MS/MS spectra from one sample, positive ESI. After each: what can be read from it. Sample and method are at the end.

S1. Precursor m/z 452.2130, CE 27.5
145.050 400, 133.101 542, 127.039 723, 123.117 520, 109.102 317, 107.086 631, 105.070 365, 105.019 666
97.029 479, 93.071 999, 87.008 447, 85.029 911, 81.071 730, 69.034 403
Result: C19H34NO11+; most likely C19H30O11 as [M+NH4]+. No structure assigned. Estimated probability 0.99.
Peaks:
m/z 69.034 C4H5O+
m/z 81.071 C6H9+
m/z 85.029 C4H5O2+
m/z 87.008 C3H3O3+
m/z 93.071 C7H9+
m/z 97.029 C5H5O2+
m/z 105.019 C3H5O4+
m/z 105.070 C8H9+
m/z 107.086 C8H11+
m/z 109.102 C8H13+
m/z 123.117 C9H15+
m/z 127.039 C6H7O3+
m/z 133.101 C10H13+
m/z 145.050 C6H9O4+

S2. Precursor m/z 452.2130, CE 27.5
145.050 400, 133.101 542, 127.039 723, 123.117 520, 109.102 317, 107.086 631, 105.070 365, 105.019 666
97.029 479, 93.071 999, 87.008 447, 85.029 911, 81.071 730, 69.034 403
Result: C19H34NO11+; most likely C19H30O11 as [M+NH4]+. No structure assigned. Estimated probability 0.99.
Peaks:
m/z 69.034 C4H5O+
m/z 81.071 C6H9+
m/z 85.029 C4H5O2+
m/z 87.008 C3H3O3+
m/z 93.071 C7H9+
m/z 97.029 C5H5O2+
m/z 105.019 C3H5O4+
m/z 105.070 C8H9+
m/z 107.086 C8H11+
m/z 109.102 C8H13+
m/z 123.117 C9H15+
m/z 127.039 C6H7O3+
m/z 133.101 C10H13+
m/z 145.050 C6H9O4+

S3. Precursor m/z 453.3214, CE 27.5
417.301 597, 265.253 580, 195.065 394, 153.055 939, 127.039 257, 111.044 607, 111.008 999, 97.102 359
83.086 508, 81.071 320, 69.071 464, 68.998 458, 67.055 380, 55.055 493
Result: C26H45O6+; most likely C26H44O6 as [M+H]+. No structure assigned. Likely class: Fatty Acyls. Estimated probability 0.91.
Ranked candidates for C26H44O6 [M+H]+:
0.23 CCCCCCCCCCCCCCCC(O)CC(=O)CC(O)Cc1cc(O)cc(=O)o1 (in silico)
0.77 something else
Peaks:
m/z 55.055 C4H7+
m/z 67.055 C5H7+
m/z 68.998 C3HO2+
m/z 69.071 C5H9+
m/z 81.071 C6H9+
m/z 83.086 C6H11+
m/z 97.102 C7H13+
m/z 111.008 C5H3O3+
m/z 111.044 C6H7O2+
m/z 127.039 C6H7O3+
m/z 153.055 C8H9O3+
m/z 195.065 C10H11O4+
m/z 265.253 C18H33O+
m/z 417.301 C26H41O4+

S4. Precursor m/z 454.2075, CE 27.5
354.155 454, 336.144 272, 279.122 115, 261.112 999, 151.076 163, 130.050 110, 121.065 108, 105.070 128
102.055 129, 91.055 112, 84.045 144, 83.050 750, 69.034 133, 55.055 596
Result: Ion formula C22H32NO9+; adduct and structure open. Estimated probability 0.91.
Peaks:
m/z 55.055 C4H7+
m/z 69.034 C4H5O+
m/z 83.050 C5H7O+
m/z 91.055 C7H7+
m/z 105.070 C8H9+
m/z 121.065 C8H9O+
m/z 151.076 C9H11O2+
m/z 261.112 C15H17O4+
m/z 336.144 C17H22NO6+
m/z 354.155 C17H24NO7+

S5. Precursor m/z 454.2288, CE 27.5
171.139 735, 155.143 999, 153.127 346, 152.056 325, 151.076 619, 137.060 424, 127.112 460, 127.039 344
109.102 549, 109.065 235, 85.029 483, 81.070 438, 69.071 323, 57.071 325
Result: Ion formula C19H36NO11+; adduct and structure open. Estimated probability 0.97.
Peaks:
m/z 57.071 C4H9+
m/z 69.071 C5H9+
m/z 81.070 C6H9+
m/z 85.029 C4H5O2+
m/z 109.065 C7H9O+
m/z 109.102 C8H13+
m/z 127.039 C6H7O3+
m/z 127.112 C8H15O+
m/z 137.060 C8H9O2+
m/z 151.076 C9H11O2+
m/z 152.056 C4H10NO5+
m/z 153.127 C10H17O+
m/z 155.143 C10H19O+
m/z 171.139 C10H19O2+

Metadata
Study organism: Helianthus annuus
Mass spectrometer: Q Exactive
Study: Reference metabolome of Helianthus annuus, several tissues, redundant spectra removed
